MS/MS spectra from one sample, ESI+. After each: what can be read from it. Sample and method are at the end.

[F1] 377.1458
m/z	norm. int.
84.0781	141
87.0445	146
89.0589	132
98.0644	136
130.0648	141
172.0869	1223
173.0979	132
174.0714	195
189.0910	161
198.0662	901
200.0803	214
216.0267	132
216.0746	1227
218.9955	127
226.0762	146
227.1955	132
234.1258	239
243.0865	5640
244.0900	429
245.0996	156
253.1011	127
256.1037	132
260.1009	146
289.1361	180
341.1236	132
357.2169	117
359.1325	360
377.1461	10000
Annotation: Riboflavin, Cc1cc2nc3c(=O)[nH]c(=O)nc-3n(CC(O)C(O)C(O)CO)c2cc1C; C17H20N4O6, [M+H]+. No standard was run. Class: Pteridines and derivatives. Confidence 0.91. Retention 2.5 min.
Ranked candidates for C17H20N4O6 [M+H]+: Riboflavin, Cc1cc2nc3c(=O)[nH]c(=O)nc-3n(CC(O)C(O)C(O)CO)c2cc1C: 0.91 | something else: 0.09
Fragment ions: 377.1461 C17H21N4O6+ (precursor) | 216.0746 C8H12N2O5+• | 198.0662 C11H8N3O+ | 172.0869 C10H10N3+

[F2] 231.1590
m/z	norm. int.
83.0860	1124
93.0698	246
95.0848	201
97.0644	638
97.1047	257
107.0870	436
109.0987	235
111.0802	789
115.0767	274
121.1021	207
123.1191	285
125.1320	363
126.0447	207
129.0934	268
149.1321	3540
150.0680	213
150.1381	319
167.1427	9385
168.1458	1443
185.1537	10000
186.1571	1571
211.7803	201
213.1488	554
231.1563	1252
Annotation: Likely formula C12H22O4 ([M+H]+, ion C12H23O4+). Confidence 0.99. Retention 4.2 min.
Fragment ions: 231.1563 C12H23O4+ (precursor) | 213.1488 C12H21O3+ (H2O lost) | 185.1537 C11H21O2+ (CH2O2 lost) | 167.1427 C11H19O+ (CH2O2 + H2O lost) | 149.1321 C11H17+ (CH6O4 lost) | 111.0802 C7H11O+ | 97.0644 C6H9O+ | 83.0860 C6H11+

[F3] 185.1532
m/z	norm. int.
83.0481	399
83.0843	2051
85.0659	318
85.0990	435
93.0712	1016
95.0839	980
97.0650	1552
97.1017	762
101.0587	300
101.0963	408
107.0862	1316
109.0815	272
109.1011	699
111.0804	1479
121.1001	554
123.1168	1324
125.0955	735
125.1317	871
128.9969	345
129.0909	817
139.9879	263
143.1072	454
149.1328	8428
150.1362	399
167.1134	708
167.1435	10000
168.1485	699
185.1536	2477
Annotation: Composition C11H21O2+; not identified further. Confidence 1.00. May be an in-source fragment of F2. Retention 4.2 min.
Fragment ions: 185.1536 C11H21O2+ (precursor) | 167.1435 C11H19O+ (H2O lost) | 149.1328 C11H17+ (2 H2O lost) | 143.1072 C8H15O2+ (C3H6 lost) | 129.0909 C7H13O2+ (C4H8 lost) | 125.1317 C9H17+ (C2H4O2 lost) | 125.0955 C8H13O+ (C3H8O lost) | 123.1168 C9H15+ (C2H6O2 lost) | 121.1001 C9H13+ (C2H8O2 lost) | 111.0804 C7H11O+ (C4H10O lost) | 109.1011 C8H13+ (C3H8O2 lost) | 107.0862 C8H11+ (C3H10O2 lost) | 101.0963 C6H13O+ (C5H8O lost) | 97.1017 C7H13+ (C4H8O2 lost) | 97.0650 C6H9O+ (C5H12O lost)

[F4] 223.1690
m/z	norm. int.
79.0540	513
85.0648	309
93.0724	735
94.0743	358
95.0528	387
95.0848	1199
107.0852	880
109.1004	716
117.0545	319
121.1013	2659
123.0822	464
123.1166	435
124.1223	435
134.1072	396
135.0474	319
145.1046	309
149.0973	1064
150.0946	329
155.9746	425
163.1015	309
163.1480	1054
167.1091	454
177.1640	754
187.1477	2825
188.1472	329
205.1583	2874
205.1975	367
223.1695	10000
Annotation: Composition C14H23O2+; not identified further. Confidence 0.99. Retention 5.8 min.
Ranked candidates for C14H22O2 [M+H]+: 13-ethyl-1-oxacyclotrideca-6,9-dien-2-one, CCC1CCC=CCC=CCCCC(=O)O1: 0.07 | 5-[(4-propan-2-ylcyclohexen-1-yl)methyl]oxolan-2-one, CC(C)C1CC=C(CC2CCC(=O)O2)CC1: 0.07 | 5-[2-(4-methylcyclohex-3-en-1-yl)propyl]oxolan-2-one, CC1=CCC(C(C)CC2CCC(=O)O2)CC1: 0.07 | something else: 0.79
Fragment ions: 223.1695 C14H23O2+ (precursor) | 205.1583 C14H21O+ (H2O lost) | 187.1477 C14H19+ (2 H2O lost) | 177.1640 C13H21+ (CH2O2 lost) | 163.1480 C12H19+ (C2H4O2 lost) | 123.1166 C9H15+ | 121.1013 C9H13+ | 109.1004 C8H13+ | 107.0852 C8H11+ | 95.0848 C7H11+ | 85.0648 C5H9O+ | 79.0540 C6H7+

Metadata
Organism: Homo sapiens
Acquired on: maXis
Study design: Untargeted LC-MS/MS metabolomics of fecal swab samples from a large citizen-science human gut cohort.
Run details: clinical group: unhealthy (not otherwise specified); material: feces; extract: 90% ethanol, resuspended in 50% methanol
Data set: AmericanGut3K dataset
Keywords: Fecal
Accession: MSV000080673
